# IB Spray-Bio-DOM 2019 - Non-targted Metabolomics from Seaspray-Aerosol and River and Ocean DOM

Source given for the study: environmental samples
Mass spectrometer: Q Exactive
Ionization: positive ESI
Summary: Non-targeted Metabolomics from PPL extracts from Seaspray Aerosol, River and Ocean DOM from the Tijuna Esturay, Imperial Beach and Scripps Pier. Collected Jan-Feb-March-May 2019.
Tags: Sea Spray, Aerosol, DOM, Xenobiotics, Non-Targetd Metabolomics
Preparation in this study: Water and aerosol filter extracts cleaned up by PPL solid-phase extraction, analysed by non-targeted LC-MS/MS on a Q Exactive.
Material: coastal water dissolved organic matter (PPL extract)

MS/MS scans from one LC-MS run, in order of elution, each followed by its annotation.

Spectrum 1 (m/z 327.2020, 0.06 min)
87.0443 Th, 55 [C4H7O2+]; 89.0599 Th, 1000 [C4H9O2+]
99.0821 Th, 22; 107.0704 Th, 41 [C4H11O3+]
109.1017 Th, 23; 133.0862 Th, 640
177.1122 Th, 132 [C8H17O4+ loss of C6H14O4]; 189.0920 Th, 22
283.1762 Th, 24; 309.1857 Th, 27
327.2014 Th, 86 [C14H31O8+ precursor]
Annotation: C14H30O8, seen as [M+H]+; assigned to heptaethylene glycol, OCCOCCOCCOCCOCCOCCOCCO. Likely class: Organooxygen compounds. (p = 0.98).
Chance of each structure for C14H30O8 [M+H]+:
- 98% heptaethylene glycol, OCCOCCOCCOCCOCCOCCOCCO
- 2% something else

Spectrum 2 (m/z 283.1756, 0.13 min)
87.0445 Th, 22 [C4H7O2+ loss of C8H20O5]; 89.0599 Th, 1000 [C4H9O2+ loss of C8H18O5]
107.0706 Th, 31; 133.0862 Th, 452
153.0914 Th, 20; 163.1120 Th, 22
177.0919 Th, 22; 177.1126 Th, 83 [C8H17O4+ loss of C4H10O3]
219.1019 Th, 21; 239.1480 Th, 23
265.1448 Th, 27; 283.1767 Th, 110 [C12H27O7+ precursor]
Annotation: Tentative: Hexaethylene glycol (C12H26O7, [M+H]+), OCCOCCOCCOCCOCCOCCO, or a close isomer. (Organic oxygen compounds > Organooxygen compounds)

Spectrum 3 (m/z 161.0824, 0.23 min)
79.0295 Th, 124 [C4H3N2+ loss of C4H6N2]; 91.0545 Th, 39
92.0497 Th, 96 [C6H6N+ loss of C2H3N3]; 93.0449 Th, 572 [C5H5N2+ loss of C3H4N2]
94.0527 Th, 34; 95.0606 Th, 200 [C5H7N2+ loss of C3H2N2]
96.0446 Th, 253; 105.0449 Th, 40 [C6H5N2+ loss of C2H4N2]
105.0702 Th, 115; 107.0608 Th, 55 [C6H7N2+ loss of C2H2N2]
108.0558 Th, 54 [C5H6N3+ loss of C3H3N]; 111.0556 Th, 102
119.0607 Th, 208 [C7H7N2+ loss of CH2N2]; 119.0858 Th, 38
120.0559 Th, 936 [C6H6N3+ loss of C2H3N]; 121.0637 Th, 260 [C6H7N3+•]
133.0651 Th, 45; 133.1013 Th, 77
134.0715 Th, 164 [C7H8N3+ loss of HCN]; 136.0511 Th, 46
143.0862 Th, 32; 161.0826 Th, 1000 [C8H9N4+ precursor]
Annotation: Ion formula C8H9N4+; adduct and structure open. (p = 0.97)

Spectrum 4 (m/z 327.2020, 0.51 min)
87.0443 Th, 34; 89.0600 Th, 1000 [C4H9O2+]
107.0705 Th, 23; 133.0862 Th, 642
177.1124 Th, 104 [C8H17O4+ loss of C6H14O4]; 303.9219 Th, 22
327.2009 Th, 81 [C14H31O8+ precursor]
Annotation: C14H30O8, seen as [M+H]+; assigned to heptaethylene glycol, OCCOCCOCCOCCOCCOCCOCCO. Likely class: Organooxygen compounds. (p = 0.97).
Chance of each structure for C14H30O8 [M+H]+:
- 97% heptaethylene glycol, OCCOCCOCCOCCOCCOCCOCCO
- 3% something else

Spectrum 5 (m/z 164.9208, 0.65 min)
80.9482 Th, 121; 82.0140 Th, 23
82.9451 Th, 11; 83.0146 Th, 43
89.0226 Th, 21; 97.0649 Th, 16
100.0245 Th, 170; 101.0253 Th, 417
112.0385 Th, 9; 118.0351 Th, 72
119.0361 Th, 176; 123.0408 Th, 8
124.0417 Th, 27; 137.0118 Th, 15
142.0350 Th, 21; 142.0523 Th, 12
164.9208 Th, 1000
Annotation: Unassigned.

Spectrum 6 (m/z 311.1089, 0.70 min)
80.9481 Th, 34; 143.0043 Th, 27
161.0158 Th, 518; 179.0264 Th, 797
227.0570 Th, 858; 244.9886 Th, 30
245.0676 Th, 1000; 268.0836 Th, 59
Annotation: No annotation.

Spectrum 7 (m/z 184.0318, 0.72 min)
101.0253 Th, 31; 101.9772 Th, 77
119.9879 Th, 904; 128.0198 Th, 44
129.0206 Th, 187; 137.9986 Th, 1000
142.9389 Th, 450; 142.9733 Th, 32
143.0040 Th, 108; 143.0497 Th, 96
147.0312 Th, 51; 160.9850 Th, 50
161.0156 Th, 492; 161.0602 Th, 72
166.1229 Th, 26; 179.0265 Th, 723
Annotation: No confident match or formula.

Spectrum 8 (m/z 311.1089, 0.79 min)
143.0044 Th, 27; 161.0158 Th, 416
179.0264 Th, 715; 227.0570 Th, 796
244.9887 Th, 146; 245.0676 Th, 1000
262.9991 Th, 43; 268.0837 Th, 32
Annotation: Not annotated.

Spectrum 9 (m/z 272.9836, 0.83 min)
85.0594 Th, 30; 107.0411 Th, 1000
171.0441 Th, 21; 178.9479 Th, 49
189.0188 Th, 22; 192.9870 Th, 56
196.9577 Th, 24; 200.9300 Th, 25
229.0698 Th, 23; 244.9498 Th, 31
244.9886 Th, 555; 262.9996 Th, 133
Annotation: Not annotated.

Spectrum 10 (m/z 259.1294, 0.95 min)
137.0712 Th, 6; 149.0710 Th, 5
151.0870 Th, 12 [C8H11N2O+ loss of C3H8O4]; 163.0870 Th, 10 [C9H11N2O+ loss of C2H8O4]
166.0738 Th, 5; 170.0815 Th, 15 [C8H12NO3+ loss of C3H7NO2]
181.0976 Th, 5; 184.0846 Th, 129 [C8H12N2O3+•]
185.0924 Th, 35 [C8H13N2O3+ loss of C3H6O2]; 199.1078 Th, 10 [C9H15N2O3+ loss of C2H4O2]
208.0846 Th, 9; 211.1080 Th, 12 [C10H15N2O3+ loss of CH4O2]
212.0794 Th, 33 [C9H12N2O4+•]; 213.0873 Th, 71 [C9H13N2O4+ loss of C2H6O]
214.0946 Th, 8; 223.1082 Th, 44 [C11H15N2O3+ loss of 2 H2O]
226.0953 Th, 5; 241.1186 Th, 13 [C11H17N2O4+ loss of H2O]
244.1059 Th, 229 [C10H16N2O5+•]; 259.1294 Th, 1000 [C11H19N2O5+ precursor]
Annotation: C11H19N2O5+; most likely C11H18N2O5 as [M+H]+. No structure assigned. (p = 1.00).
Chance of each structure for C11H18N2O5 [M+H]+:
- 29% aplysiapalythine C, CN=C1CC(O)(CO)CC(NCC(=O)O)=C1OC
- 6% COC1=C(NC=C(O)CO)CC(O)(CO)CC1=N (in silico)
- 65% something else

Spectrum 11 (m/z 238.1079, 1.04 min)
88.0759 Th, 123 [C4H10NO+ loss of C8H6O3]; 124.0760 Th, 35
132.0809 Th, 20; 136.0761 Th, 27
146.0601 Th, 27; 147.0477 Th, 28
147.0637 Th, 94; 160.0685 Th, 25
178.0866 Th, 1000 [C10H12NO2+ loss of C2H4O2]; 192.1018 Th, 23
193.0521 Th, 26; 220.0814 Th, 22
220.0979 Th, 63 [C12H14NO3+ loss of H2O]; 220.1326 Th, 37
238.1080 Th, 993 [C12H16NO4+ precursor]
Annotation: C12H16NO4+; most likely C12H15NO4 as [M+H]+. No structure assigned. (p = 0.87)

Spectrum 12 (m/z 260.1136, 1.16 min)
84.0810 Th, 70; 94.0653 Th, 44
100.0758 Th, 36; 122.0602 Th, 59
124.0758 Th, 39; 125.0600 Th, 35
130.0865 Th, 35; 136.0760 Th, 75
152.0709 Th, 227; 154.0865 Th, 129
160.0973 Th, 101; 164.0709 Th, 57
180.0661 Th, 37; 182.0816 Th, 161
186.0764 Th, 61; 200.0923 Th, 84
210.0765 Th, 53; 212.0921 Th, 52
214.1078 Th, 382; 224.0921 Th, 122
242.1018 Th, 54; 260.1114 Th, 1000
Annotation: Unknown.

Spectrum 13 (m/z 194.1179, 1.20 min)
86.0967 Th, 14 [C5H12N+ loss of C6H4O2]; 88.0395 Th, 17 [C3H6NO2+ loss of C8H10]
106.0653 Th, 23 [C7H8N+ loss of C4H8O2]; 108.0810 Th, 29 [C7H10N+ loss of C4H6O2]
120.0812 Th, 9 [C8H10N+ loss of C3H6O2]; 121.0888 Th, 54 [C8H11N+•]
122.0967 Th, 21 [C8H12N+ loss of C3H4O2]; 133.0651 Th, 13 [C9H9O+ loss of C2H7NO]
134.0966 Th, 13 [C9H12N+ loss of C2H4O2]; 135.0442 Th, 20 [C8H7O2+ loss of C3H9N]
148.0759 Th, 12 [C9H10NO+ loss of C2H6O]; 148.1121 Th, 18 [C10H14N+ loss of CH2O2]
150.0555 Th, 11 [C8H8NO2+ loss of C3H8]; 150.0917 Th, 66 [C9H12NO+ loss of C2H4O]
151.0758 Th, 22 [C9H11O2+ loss of C2H5N]; 162.0915 Th, 14 [C10H12NO+ loss of CH4O]
165.0914 Th, 12 [C10H13O2+ loss of CH3N]; 166.1227 Th, 11 [C10H16NO+ loss of CO]
175.1196 Th, 8; 176.0700 Th, 13
176.1073 Th, 48 [C11H14NO+ loss of H2O]; 194.1181 Th, 1000 [C11H16NO2+ precursor]
Annotation: Ion formula C11H16NO2+; adduct and structure open. (p = 0.99)

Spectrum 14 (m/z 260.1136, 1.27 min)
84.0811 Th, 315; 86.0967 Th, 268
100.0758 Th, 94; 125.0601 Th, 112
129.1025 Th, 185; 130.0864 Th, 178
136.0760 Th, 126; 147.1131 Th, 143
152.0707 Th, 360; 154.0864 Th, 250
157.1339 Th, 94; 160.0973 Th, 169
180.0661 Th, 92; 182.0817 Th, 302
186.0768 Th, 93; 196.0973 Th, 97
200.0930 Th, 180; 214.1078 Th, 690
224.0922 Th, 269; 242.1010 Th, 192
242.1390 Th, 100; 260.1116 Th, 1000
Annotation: Unknown.

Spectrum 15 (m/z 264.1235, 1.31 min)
98.0603 Th, 22; 134.0815 Th, 25
144.0658 Th, 911 [C6H10NO3+ loss of C8H8O]; 190.0713 Th, 121
196.0970 Th, 73 [C10H14NO3+ loss of C4H4O]; 202.1238 Th, 19
218.1178 Th, 40 [C13H16NO2+ loss of CH2O2]; 220.1339 Th, 23
246.1133 Th, 58 [C14H16NO3+ loss of H2O]; 246.1505 Th, 36
264.1245 Th, 1000 [C14H18NO4+ precursor]
Annotation: Ion formula C14H18NO4+; adduct and structure open. (p = 1.00)

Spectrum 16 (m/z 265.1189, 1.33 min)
86.0966 Th, 19 [C5H12N+ loss of C8H5NO4]; 98.0604 Th, 14 [C5H8NO+ loss of C8H9NO3]
144.0658 Th, 47 [C6H10NO3+ loss of C7H7NO]; 145.0699 Th, 52
145.1014 Th, 16 [C11H13+ loss of C2H4N2O4]; 167.0335 Th, 17 [C8H7O4+ loss of C5H10N2]
177.1028 Th, 13 [C10H13N2O+ loss of C3H4O3]; 190.1232 Th, 14 [C12H16NO+ loss of CHNO3]
191.0724 Th, 16; 203.1187 Th, 23 [C12H15N2O+ loss of CH2O3]
204.1024 Th, 22 [C12H14NO2+ loss of CH3NO2]; 219.0789 Th, 14
219.1157 Th, 50; 220.0974 Th, 15 [C12H14NO3+ loss of CH3NO]
221.0931 Th, 17 [C11H13N2O3+ loss of C2H4O]; 221.1303 Th, 26
229.0978 Th, 20 [C13H13N2O2+ loss of 2 H2O]; 237.1245 Th, 19 [C12H17N2O3+ loss of CO]
247.0704 Th, 24; 247.1086 Th, 252 [C13H15N2O3+ loss of H2O]
248.0918 Th, 26 [C13H14NO4+ loss of NH3]; 265.1200 Th, 1000 [C13H17N2O4+ precursor]
Annotation: Ion formula C13H17N2O4+; adduct and structure open. (p = 0.99)

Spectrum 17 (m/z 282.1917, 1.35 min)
88.0759 Th, 1000 [C4H10NO+ loss of C8H18O5]; 88.1123 Th, 189 [C5H14N+ loss of C7H14O6]
89.0599 Th, 45 [C4H9O2+ loss of C8H19NO4]; 114.0916 Th, 62 [C6H12NO+ loss of C6H16O5]
132.1021 Th, 143 [C6H14NO2+ loss of C6H14O4]; 136.0620 Th, 51
149.0966 Th, 66 [C10H13O+ loss of C2H15NO5]; 150.0784 Th, 41
151.0757 Th, 55 [C9H11O2+ loss of C3H17NO4]; 178.0867 Th, 109
191.1065 Th, 46; 194.1180 Th, 82 [C11H16NO2+ loss of CH12O4]
195.1237 Th, 53 [C8H19O5+ loss of C4H9NO]; 222.1137 Th, 32
224.0920 Th, 89; 236.0923 Th, 30
236.1290 Th, 197; 240.1224 Th, 45
264.0889 Th, 53; 264.1209 Th, 51
264.1827 Th, 72; 282.1927 Th, 865 [C12H28NO6+ precursor]
Annotation: C12H28NO6+; most likely C12H27NO6 as [M+H]+. No structure assigned. (p = 0.96).
Chance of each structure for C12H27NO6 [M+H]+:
- 22% NCCOCCOCCOCCOCCOCCO
- 9% OCCNCCOCCOCCOCCOCCO
- 69% something else

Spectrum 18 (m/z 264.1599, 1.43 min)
125.0597 Th, 6 [C7H9O2+ loss of C8H13NO]; 144.0658 Th, 111 [C6H10NO3+ loss of C9H12]
160.1128 Th, 5 [C11H14N+ loss of C4H8O3]; 162.0916 Th, 5 [C10H12NO+ loss of C5H10O2]
181.1462 Th, 6; 190.0716 Th, 13
196.0970 Th, 30 [C10H14NO3+ loss of C5H8]; 202.1236 Th, 8 [C13H16NO+ loss of C2H6O2]
211.0602 Th, 5; 218.1179 Th, 9 [C13H16NO2+ loss of C2H6O]
220.1334 Th, 11 [C13H18NO2+ loss of C2H4O]; 236.1290 Th, 5 [C13H18NO3+ loss of C2H4]
246.0762 Th, 5; 246.1118 Th, 25
246.1483 Th, 12; 264.1599 Th, 1000 [C15H22NO3+ precursor]
Annotation: Tentative composition C15H22NO3+. (p = 0.75)

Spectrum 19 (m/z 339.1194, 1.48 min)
110.0603 Th, 58 [C6H8NO+]; 127.0394 Th, 53 [C6H7O3+]
159.0807 Th, 54 [C11H11O+ loss of C4H8N2O6]; 232.0975 Th, 65 [C13H14NO3+ loss of C2H5NO4]
234.0767 Th, 61 [C12H12NO4+ loss of C3H7NO3]; 245.1147 Th, 53
257.0855 Th, 63; 258.0768 Th, 67 [C14H12NO4+ loss of CH7NO3]
259.1067 Th, 63; 261.0853 Th, 56
275.1030 Th, 179 [C14H15N2O4+ loss of CH2O2 + H2O]; 277.1186 Th, 97 [C14H17N2O4+ loss of CH2O3]
279.0995 Th, 58; 293.1135 Th, 207 [C14H17N2O5+ loss of CH2O2]
294.0985 Th, 73 [C14H16NO6+ loss of CH3NO]; 295.1314 Th, 55
303.0964 Th, 169; 304.0828 Th, 84 [C15H14NO6+ loss of H2O + NH3]
321.1087 Th, 586 [C15H17N2O6+ loss of H2O]; 321.1451 Th, 155
322.0950 Th, 121; 339.1193 Th, 1000 [C15H19N2O7+ precursor]
Annotation: C15H19N2O7+; most likely C15H18N2O7 as [M+H]+. No structure assigned. (p = 0.86)

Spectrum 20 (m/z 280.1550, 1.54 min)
86.0967 Th, 12 [C5H12N+ loss of C10H10O4]; 120.0810 Th, 52 [C8H10N+ loss of C7H12O4]
134.0966 Th, 11 [C9H12N+ loss of C6H10O4]; 149.0238 Th, 10 [C8H5O3+ loss of C7H17NO]
162.0919 Th, 18 [C10H12NO+ loss of C5H10O3]; 163.0873 Th, 13
164.0712 Th, 15 [C9H10NO2+ loss of C6H12O2]; 178.0863 Th, 12 [C10H12NO2+ loss of C5H10O2]
192.1026 Th, 11 [C11H14NO2+ loss of C4H8O2]; 194.1185 Th, 16 [C11H16NO2+ loss of C4H6O2]
216.1399 Th, 12; 220.0974 Th, 12 [C12H14NO3+ loss of C3H8O]
220.1338 Th, 18 [C13H18NO2+ loss of C2H4O2]; 234.0746 Th, 25
234.1126 Th, 9 [C13H16NO3+ loss of C2H6O]; 234.1499 Th, 16 [C14H20NO2+ loss of CH2O2]
244.0977 Th, 13; 262.0719 Th, 17
262.1058 Th, 37; 262.1428 Th, 33
263.1029 Th, 11; 280.1554 Th, 1000 [C15H22NO4+ precursor]
Annotation: Ion formula C15H22NO4+; adduct and structure open. (p = 0.95)

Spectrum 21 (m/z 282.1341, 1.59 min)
88.0760 Th, 294 [C4H10NO+ loss of C10H10O4]; 89.0598 Th, 44 [C4H9O2+ loss of C10H11NO3]
120.0811 Th, 23 [C8H10N+ loss of C6H10O5]; 133.0863 Th, 23
149.0966 Th, 78 [C10H13O+ loss of C4H7NO4]; 151.0756 Th, 73 [C9H11O2+ loss of C5H9NO3]
160.0761 Th, 40 [C10H10NO+ loss of C4H10O4]; 164.0709 Th, 24 [C9H10NO2+ loss of C5H10O3]
178.0867 Th, 127 [C10H12NO2+ loss of C4H8O3]; 191.1070 Th, 45 [C12H15O2+ loss of C2H5NO3]
194.1178 Th, 97 [C11H16NO2+ loss of C3H4O3]; 195.1234 Th, 42
218.1175 Th, 35 [C13H16NO2+ loss of CH2O2 + H2O]; 222.1128 Th, 42 [C12H16NO3+ loss of C2H4O2]
224.0926 Th, 105 [C11H14NO4+ loss of C3H6O]; 236.0928 Th, 35 [C12H14NO4+ loss of C2H6O]
236.1286 Th, 259 [C13H18NO3+ loss of CH2O2]; 240.1227 Th, 59 [C12H18NO4+ loss of C2H2O]
246.1320 Th, 23; 264.0883 Th, 53
264.1249 Th, 42; 282.1347 Th, 1000 [C14H20NO5+ precursor]
Annotation: C14H20NO5+; most likely C14H19NO5 as [M+H]+. No structure assigned. (p = 0.98)

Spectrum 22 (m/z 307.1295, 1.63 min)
83.0495 Th, 20 [C5H7O+]; 87.0443 Th, 19 [C4H7O2+]
109.0650 Th, 20 [C7H9O+ loss of C8H10N2O4]; 110.0603 Th, 15 [C6H8NO+ loss of C9H11NO4]
145.1014 Th, 18 [C11H13+ loss of C4H6N2O5]; 173.0968 Th, 16 [C12H13O+ loss of C3H6N2O4]
203.0816 Th, 17 [C11H11N2O2+ loss of C4H8O3]; 243.1124 Th, 19 [C14H15N2O2+ loss of CH2O2 + H2O]
244.0977 Th, 16 [C14H14NO3+ loss of CH5NO2]; 245.1296 Th, 49 [C14H17N2O2+ loss of CH2O3]
247.1078 Th, 23 [C13H15N2O3+ loss of C2H4O2]; 261.0854 Th, 18
261.1263 Th, 41; 263.1035 Th, 15 [C13H15N2O4+ loss of C2H4O]
263.1393 Th, 20 [C14H19N2O3+ loss of CO2]; 271.1080 Th, 34 [C15H15N2O3+ loss of 2 H2O]
279.1347 Th, 19 [C14H19N2O4+ loss of CO]; 289.0822 Th, 52
289.1191 Th, 259 [C15H17N2O4+ loss of H2O]; 289.1522 Th, 15
290.1035 Th, 23 [C15H16NO5+ loss of NH3]; 307.1303 Th, 1000 [C15H19N2O5+ precursor]
Annotation: Ion formula C15H19N2O5+; adduct and structure open. (p = 1.00)

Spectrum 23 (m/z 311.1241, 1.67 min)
86.0967 Th, 337 [C5H12N+]; 122.0716 Th, 81
124.0758 Th, 84 [C7H10NO+ loss of C7H9NO5]; 126.0553 Th, 64 [C6H8NO2+ loss of C8H11NO4]
136.0761 Th, 253 [C8H10NO+ loss of C6H9NO5]; 153.1027 Th, 149 [C8H13N2O+ loss of C6H6O5]
165.0553 Th, 74 [C9H9O3+ loss of C5H10N2O3]; 182.0819 Th, 102 [C9H12NO3+ loss of C5H7NO3]
204.1015 Th, 78 [C12H14NO2+ loss of C2H5NO4]; 232.0977 Th, 67 [C13H14NO3+ loss of CH5NO3]
247.1079 Th, 129 [C13H15N2O3+ loss of CH2O2 + H2O]; 248.0918 Th, 94 [C13H14NO4+ loss of CH5NO2]
249.1248 Th, 67 [C13H17N2O3+ loss of CH2O3]; 251.1022 Th, 64 [C12H15N2O4+ loss of C2H4O2]
265.1183 Th, 152 [C13H17N2O4+ loss of CH2O2]; 275.1022 Th, 153 [C14H15N2O4+ loss of 2 H2O]
276.0875 Th, 70 [C14H14NO5+ loss of H2O + NH3]; 293.0781 Th, 99
293.1138 Th, 622 [C14H17N2O5+ loss of H2O]; 293.1562 Th, 129
294.0961 Th, 157; 311.1252 Th, 1000 [C14H19N2O6+ precursor]
Annotation: C14H19N2O6+; most likely C14H18N2O6 as [M+H]+. No structure assigned. (p = 0.70)

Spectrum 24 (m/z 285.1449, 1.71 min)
138.0551 Th, 24 [C7H8NO2+ loss of C6H13NO3]; 175.0753 Th, 19 [C11H11O2+ loss of C2H10N2O3]
186.1004 Th, 62; 195.1127 Th, 19 [C10H15N2O2+ loss of C3H6O3]
197.0927 Th, 244 [C9H13N2O3+ loss of C4H8O2]; 203.0704 Th, 17 [C12H11O3+ loss of CH10N2O2]
221.0818 Th, 23 [C12H13O4+ loss of CH8N2O]; 222.0766 Th, 19 [C11H12NO4+ loss of C2H9NO]
226.1317 Th, 98 [C11H18N2O3+•]; 228.0877 Th, 26 [C10H14NO5+ loss of C3H7N]
230.0902 Th, 38; 235.1439 Th, 21
239.1060 Th, 39; 241.0824 Th, 137 [C10H13N2O5+ loss of C3H8]
245.1138 Th, 394 [C10H17N2O5+ loss of C3H4]; 248.1532 Th, 25
267.1010 Th, 41; 267.1357 Th, 43
268.0825 Th, 22; 270.1216 Th, 118 [C12H18N2O5+•]
281.1864 Th, 92; 285.1451 Th, 1000 [C13H21N2O5+ precursor]
Annotation: C13H21N2O5+; most likely C13H20N2O5 as [M+H]+. No structure assigned. Likely class: Carboxylic acids and derivatives. (p = 0.87).
Chance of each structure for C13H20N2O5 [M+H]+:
- 48% Palythene, CC=CNC1=C(OC)C(=NCC(=O)O)CC(O)(CO)C1
- 52% something else

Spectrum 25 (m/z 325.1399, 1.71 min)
124.0761 Th, 50 [C7H10NO+]; 136.0760 Th, 43 [C8H10NO+ loss of C7H11NO5]
140.0708 Th, 59 [C7H10NO2+ loss of C8H11NO4]; 168.0665 Th, 80 [C8H10NO3+ loss of C7H11NO3]
175.0760 Th, 39 [C11H11O2+ loss of C4H10N2O4]; 218.0812 Th, 47 [C12H12NO3+ loss of C3H9NO3]
235.1454 Th, 41 [C13H19N2O2+ loss of C2H2O4]; 248.1524 Th, 41
261.0861 Th, 57; 261.1236 Th, 61 [C14H17N2O3+ loss of CH2O2 + H2O]
262.1087 Th, 65 [C14H16NO4+ loss of CH5NO2]; 263.1044 Th, 67
279.0956 Th, 82; 279.1342 Th, 111 [C14H19N2O4+ loss of CH2O2]
281.1866 Th, 146; 289.0820 Th, 60
289.1187 Th, 187 [C15H17N2O4+ loss of 2 H2O]; 290.1037 Th, 66 [C15H16NO5+ loss of H2O + NH3]
307.0927 Th, 249; 307.1297 Th, 418 [C15H19N2O5+ loss of H2O]
308.1161 Th, 96; 325.1412 Th, 1000 [C15H21N2O6+ precursor]
Annotation: Ion formula C15H21N2O6+; adduct and structure open. (p = 0.99)
